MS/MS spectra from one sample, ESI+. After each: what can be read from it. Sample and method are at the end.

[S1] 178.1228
58.066 20 C3H8N+
59.073 3
88.022 7
91.054 49 C7H7+ (loss of C4H9NO)
119.049 41 C8H7O+ (loss of C3H9N)
178.123 100 C11H16NO+ (precursor)
Annotation: The ion is C11H16NO+. Estimated probability 1.00. tR 19.2 min.
Chance of each structure for C11H16NO [M]+: (3-formylphenyl)methyl-trimethylazanium, C[N+](C)(C)Cc1cccc(C=O)c1: 34%; (2-formylphenyl)methyl-trimethylazanium, C[N+](C)(C)Cc1ccccc1C=O: 27%; trimethyl(phenacyl)azanium, C[N+](C)(C)CC(=O)c1ccccc1: 16%; (4-formylphenyl)methyl-trimethylazanium, C[N+](C)(C)Cc1ccc(C=O)cc1: 4%; not listed: 19%

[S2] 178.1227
58.066 23 C3H8N+
59.073 3
88.022 6
91.054 53 C7H7+ (loss of C4H9NO)
119.049 46 C8H7O+ (loss of C3H9N)
178.123 100 C11H16NO+ (precursor)
Annotation: The ion is C11H16NO+. Estimated probability 1.00. tR 19.4 min.
Chance of each structure for C11H16NO [M]+: (3-formylphenyl)methyl-trimethylazanium, C[N+](C)(C)Cc1cccc(C=O)c1: 34%; (2-formylphenyl)methyl-trimethylazanium, C[N+](C)(C)Cc1ccccc1C=O: 27%; trimethyl(phenacyl)azanium, C[N+](C)(C)CC(=O)c1ccccc1: 16%; (4-formylphenyl)methyl-trimethylazanium, C[N+](C)(C)Cc1ccc(C=O)cc1: 4%; not listed: 19%

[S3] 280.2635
55.055 41 C4H7+
57.070 12 C4H9+
67.055 75 C5H7+
68.058 8
69.070 37 C5H9+
79.054 7 C6H7+
81.070 65 C6H9+
82.073 18
83.086 25 C6H11+
91.054 5 C7H7+
93.070 17 C7H9+
95.086 58 C7H11+
96.089 16
97.101 5 C7H13+
105.070 5 C8H9+
107.085 4 C8H11+
109.101 42 C8H13+
110.105 5
121.101 5 C9H13+
123.117 13 C9H15+
124.120 7
128.107 7 C7H14NO+
133.102 4 C10H13+
135.117 4 C10H15+
137.133 13 C10H17+
147.116 5 C11H15+
161.133 4
163.148 4 C12H19+
165.164 6 C12H21+
168.122 4
179.179 5
184.170 4 C11H22NO+ (loss of C7H12)
224.174 4
245.227 45 C18H29+ (loss of H2O + NH3)
263.237 70 C18H31O+ (loss of NH3)
280.264 100 C18H34NO+ (precursor)
Annotation: The ion is C18H34NO+. Estimated probability 1.00. tR 19.4 min.

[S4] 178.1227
58.066 21 C3H8N+
59.073 2
88.022 8
91.054 49 C7H7+ (loss of C4H9NO)
119.049 43 C8H7O+ (loss of C3H9N)
178.123 100 C11H16NO+ (precursor)
Annotation: The ion is C11H16NO+. Estimated probability 1.00. tR 19.5 min.
Chance of each structure for C11H16NO [M]+: (3-formylphenyl)methyl-trimethylazanium, C[N+](C)(C)Cc1cccc(C=O)c1: 34%; (2-formylphenyl)methyl-trimethylazanium, C[N+](C)(C)Cc1ccccc1C=O: 27%; trimethyl(phenacyl)azanium, C[N+](C)(C)CC(=O)c1ccccc1: 16%; (4-formylphenyl)methyl-trimethylazanium, C[N+](C)(C)Cc1ccc(C=O)cc1: 4%; not listed: 19%

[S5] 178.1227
58.066 23 C3H8N+
59.073 2
88.022 7
91.054 50 C7H7+ (loss of C4H9NO)
119.049 44 C8H7O+ (loss of C3H9N)
137.083 3
178.123 100 C11H16NO+ (precursor)
Annotation: The ion is C11H16NO+. Estimated probability 1.00. tR 19.8 min.
Chance of each structure for C11H16NO [M]+: trimethyl(phenacyl)azanium, C[N+](C)(C)CC(=O)c1ccccc1: 45%; (4-formylphenyl)methyl-trimethylazanium, C[N+](C)(C)Cc1ccc(C=O)cc1: 7%; trimethyl-(2-oxo-1-phenylethyl)azanium, C[N+](C)(C)C(C=O)c1ccccc1: 4%; not listed: 44%

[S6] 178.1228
58.066 20 C3H8N+
59.073 4
65.039 1
88.022 7
91.054 46 C7H7+ (loss of C4H9NO)
95.060 1
96.056 1
110.071 2
119.049 41 C8H7O+ (loss of C3H9N)
136.087 4
137.082 6
178.123 100 C11H16NO+ (precursor)
Annotation: The ion is C11H16NO+. Estimated probability 1.00. tR 19.9 min.
Chance of each structure for C11H16NO [M]+: trimethyl(phenacyl)azanium, C[N+](C)(C)CC(=O)c1ccccc1: 45%; (4-formylphenyl)methyl-trimethylazanium, C[N+](C)(C)Cc1ccc(C=O)cc1: 7%; trimethyl-(2-oxo-1-phenylethyl)azanium, C[N+](C)(C)C(C=O)c1ccccc1: 4%; not listed: 44%

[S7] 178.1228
58.066 20 C3H8N+
88.022 4
91.055 55 C7H7+ (loss of C4H9NO)
119.049 51 C8H7O+ (loss of C3H9N)
124.087 4
178.123 100 C11H16NO+ (precursor)
Annotation: The ion is C11H16NO+. Estimated probability 1.00. tR 20.1 min.
Chance of each structure for C11H16NO [M]+: (3-formylphenyl)methyl-trimethylazanium, C[N+](C)(C)Cc1cccc(C=O)c1: 34%; (2-formylphenyl)methyl-trimethylazanium, C[N+](C)(C)Cc1ccccc1C=O: 27%; trimethyl(phenacyl)azanium, C[N+](C)(C)CC(=O)c1ccccc1: 16%; (4-formylphenyl)methyl-trimethylazanium, C[N+](C)(C)Cc1ccc(C=O)cc1: 4%; not listed: 19%

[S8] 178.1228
58.066 21 C3H8N+
59.073 2
88.022 8
91.054 49 C7H7+ (loss of C4H9NO)
93.070 1
119.049 44 C8H7O+ (loss of C3H9N)
178.123 100 C11H16NO+ (precursor)
Annotation: The ion is C11H16NO+. Estimated probability 1.00. tR 20.2 min.
Chance of each structure for C11H16NO [M]+: (3-formylphenyl)methyl-trimethylazanium, C[N+](C)(C)Cc1cccc(C=O)c1: 34%; (2-formylphenyl)methyl-trimethylazanium, C[N+](C)(C)Cc1ccccc1C=O: 27%; trimethyl(phenacyl)azanium, C[N+](C)(C)CC(=O)c1ccccc1: 16%; (4-formylphenyl)methyl-trimethylazanium, C[N+](C)(C)Cc1ccc(C=O)cc1: 4%; not listed: 19%

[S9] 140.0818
51.998 2
56.050 5 C3H6N+ (loss of C3H4N2O)
57.045 3
57.935 5
58.029 100 C2H4NO+ (loss of C4H6N2)
58.066 4
82.065 3
98.071 20 C4H8N3+ (loss of C2H2O)
99.055 11 C4H7N2O+ (loss of C2H3N)
116.972 22
122.072 5 C6H8N3+ (loss of H2O)
140.082 12 C6H10N3O+ (precursor)
Annotation: The ion is C6H10N3O+. Estimated probability 1.00. tR 20.3 min.

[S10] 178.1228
58.066 21 C3H8N+
59.073 1
88.022 8
91.054 50 C7H7+ (loss of C4H9NO)
119.049 44 C8H7O+ (loss of C3H9N)
178.123 100 C11H16NO+ (precursor)
Annotation: The ion is C11H16NO+. Estimated probability 1.00. tR 20.3 min.
Chance of each structure for C11H16NO [M]+: (3-formylphenyl)methyl-trimethylazanium, C[N+](C)(C)Cc1cccc(C=O)c1: 34%; (2-formylphenyl)methyl-trimethylazanium, C[N+](C)(C)Cc1ccccc1C=O: 27%; trimethyl(phenacyl)azanium, C[N+](C)(C)CC(=O)c1ccccc1: 16%; (4-formylphenyl)methyl-trimethylazanium, C[N+](C)(C)Cc1ccc(C=O)cc1: 4%; not listed: 19%

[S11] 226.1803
55.055 29 C4H7+
65.021 6
67.055 75 C5H7+
69.070 13 C5H9+
79.054 44 C6H7+
81.070 87 C6H9+
83.086 24 C6H11+
89.871 6
91.054 8 C7H7+
93.070 52 C7H9+
95.086 93 C7H11+
105.070 8 C8H9+
107.086 56 C8H11+
109.101 9 C8H13+
116.972 34
117.980 9
121.101 10 C9H13+
131.086 41 C10H11+ (loss of C3H13NO2)
143.959 10
145.101 7 C11H13+ (loss of C2H11NO2)
147.117 8 C11H15+ (loss of C2H9NO2)
149.133 8 C11H17+ (loss of C2H7NO2)
161.970 34
163.148 45 C12H19+ (loss of CH5NO2)
173.133 100 C13H17+ (loss of 2 H2O + NH3)
191.143 53 C13H19O+ (loss of H2O + NH3)
196.014 6
208.170 8 C13H22NO+ (loss of H2O)
209.153 59 C13H21O2+ (loss of NH3)
226.180 79 C13H24NO2+ (precursor)
Annotation: The ion is C13H24NO2+. Estimated probability 1.00. tR 20.4 min.

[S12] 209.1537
55.055 15 C4H7+
59.037 4
67.055 65 C5H7+
69.070 13 C5H9+
71.049 4 C4H7O+
79.054 38 C6H7+
81.034 3
81.070 91 C6H9+
82.073 4
83.050 4 C5H7O+
83.085 5 C6H11+
91.054 17 C7H7+
93.070 28 C7H9+
95.086 74 C7H11+
97.065 8 C6H9O+
99.080 4 C6H11O+
100.068 3
105.070 6 C8H9+
107.086 35 C8H11+
109.102 14 C8H13+
111.081 3
117.070 4
121.102 6 C9H13+ (loss of C4H8O2)
125.095 3
131.086 20 C10H11+ (loss of C3H10O2)
133.100 4
145.101 5 C11H13+ (loss of C2H8O2)
147.117 4 C11H15+ (loss of C2H6O2)
149.097 3
149.133 16 C11H17+ (loss of C2H4O2)
163.149 17 C12H19+ (loss of CH2O2)
173.133 44 C13H17+ (loss of 2 H2O)
174.136 15
191.143 22 C13H19O+ (loss of H2O)
192.147 6
209.154 100 C13H21O2+ (precursor)
Annotation: The ion is C13H21O2+. Estimated probability 1.00. tR 20.5 min.

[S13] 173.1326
51.938 4
91.054 10 C7H7+ (loss of C6H10)
117.070 7 C9H9+ (loss of C4H8)
131.086 44 C10H11+ (loss of C3H6)
173.133 100 C13H17+ (precursor)
Annotation: The ion is C13H17+. Estimated probability 1.00. tR 20.5 min.

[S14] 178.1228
58.066 21 C3H8N+
59.073 2
88.022 9
91.054 50 C7H7+ (loss of C4H9NO)
95.060 1
119.049 44 C8H7O+ (loss of C3H9N)
178.123 100 C11H16NO+ (precursor)
Annotation: The ion is C11H16NO+. Estimated probability 1.00. tR 20.5 min.
Chance of each structure for C11H16NO [M]+: trimethyl(phenacyl)azanium, C[N+](C)(C)CC(=O)c1ccccc1: 45%; (4-formylphenyl)methyl-trimethylazanium, C[N+](C)(C)Cc1ccc(C=O)cc1: 7%; trimethyl-(2-oxo-1-phenylethyl)azanium, C[N+](C)(C)C(C=O)c1ccccc1: 4%; not listed: 44%

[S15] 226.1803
55.055 28 C4H7+
67.055 49 C5H7+
68.996 4
69.070 10 C5H9+
79.055 34 C6H7+
81.070 86 C6H9+
83.049 5 C5H7O+
83.086 19 C6H11+
91.054 26 C7H7+
93.070 46 C7H9+
95.086 76 C7H11+
97.065 6 C6H9O+
105.070 7 C8H9+
107.086 50 C8H11+
109.102 8 C8H13+
111.081 8 C7H11O+
114.092 4 C6H12NO+
121.101 18 C9H13+
131.086 36 C10H11+ (loss of C3H13NO2)
145.102 6 C11H13+ (loss of C2H11NO2)
147.117 17 C11H15+ (loss of C2H9NO2)
149.133 9 C11H17+ (loss of C2H7NO2)
163.148 37 C12H19+ (loss of CH5NO2)
173.133 100 C13H17+ (loss of 2 H2O + NH3)
180.174 5 C12H22N+ (loss of CH2O2)
191.143 43 C13H19O+ (loss of H2O + NH3)
198.186 6 C12H24NO+ (loss of CO)
208.170 8 C13H22NO+ (loss of H2O)
209.154 44 C13H21O2+ (loss of NH3)
226.180 83 C13H24NO2+ (precursor)
Annotation: The ion is C13H24NO2+. Estimated probability 1.00. tR 20.5 min.

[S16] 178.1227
58.066 19 C3H8N+
59.073 1
88.022 7
91.054 49 C7H7+ (loss of C4H9NO)
109.076 1
119.049 47 C8H7O+ (loss of C3H9N)
136.087 2
137.082 2
178.123 100 C11H16NO+ (precursor)
Annotation: The ion is C11H16NO+. Estimated probability 1.00. tR 20.6 min.
Chance of each structure for C11H16NO [M]+: trimethyl(phenacyl)azanium, C[N+](C)(C)CC(=O)c1ccccc1: 45%; (4-formylphenyl)methyl-trimethylazanium, C[N+](C)(C)Cc1ccc(C=O)cc1: 7%; trimethyl-(2-oxo-1-phenylethyl)azanium, C[N+](C)(C)C(C=O)c1ccccc1: 4%; not listed: 44%

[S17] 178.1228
58.066 23 C3H8N+
91.054 37 C7H7+ (loss of C4H9NO)
119.049 51 C8H7O+ (loss of C3H9N)
164.125 4
178.123 100 C11H16NO+ (precursor)
Annotation: The ion is C11H16NO+. Class: Benzene and substituted derivatives. Estimated probability 1.00. tR 20.8 min.
Chance of each structure for C11H16NO [M]+: (3-formylphenyl)methyl-trimethylazanium, C[N+](C)(C)Cc1cccc(C=O)c1: 34%; (2-formylphenyl)methyl-trimethylazanium, C[N+](C)(C)Cc1ccccc1C=O: 27%; trimethyl(phenacyl)azanium, C[N+](C)(C)CC(=O)c1ccccc1: 16%; (4-formylphenyl)methyl-trimethylazanium, C[N+](C)(C)Cc1ccc(C=O)cc1: 4%; not listed: 19%

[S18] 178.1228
58.066 20 C3H8N+
88.022 7
91.054 45 C7H7+ (loss of C4H9NO)
119.049 47 C8H7O+ (loss of C3H9N)
178.123 100 C11H16NO+ (precursor)
Annotation: The ion is C11H16NO+. Estimated probability 1.00. tR 20.9 min.
Chance of each structure for C11H16NO [M]+: (3-formylphenyl)methyl-trimethylazanium, C[N+](C)(C)Cc1cccc(C=O)c1: 34%; (2-formylphenyl)methyl-trimethylazanium, C[N+](C)(C)Cc1ccccc1C=O: 27%; trimethyl(phenacyl)azanium, C[N+](C)(C)CC(=O)c1ccccc1: 16%; (4-formylphenyl)methyl-trimethylazanium, C[N+](C)(C)Cc1ccc(C=O)cc1: 4%; not listed: 19%

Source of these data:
Sample origin: Camellia sinensis
Mass spectrometer: Thermo Q-Exactive Focus
Material: dark tea leaves
Title: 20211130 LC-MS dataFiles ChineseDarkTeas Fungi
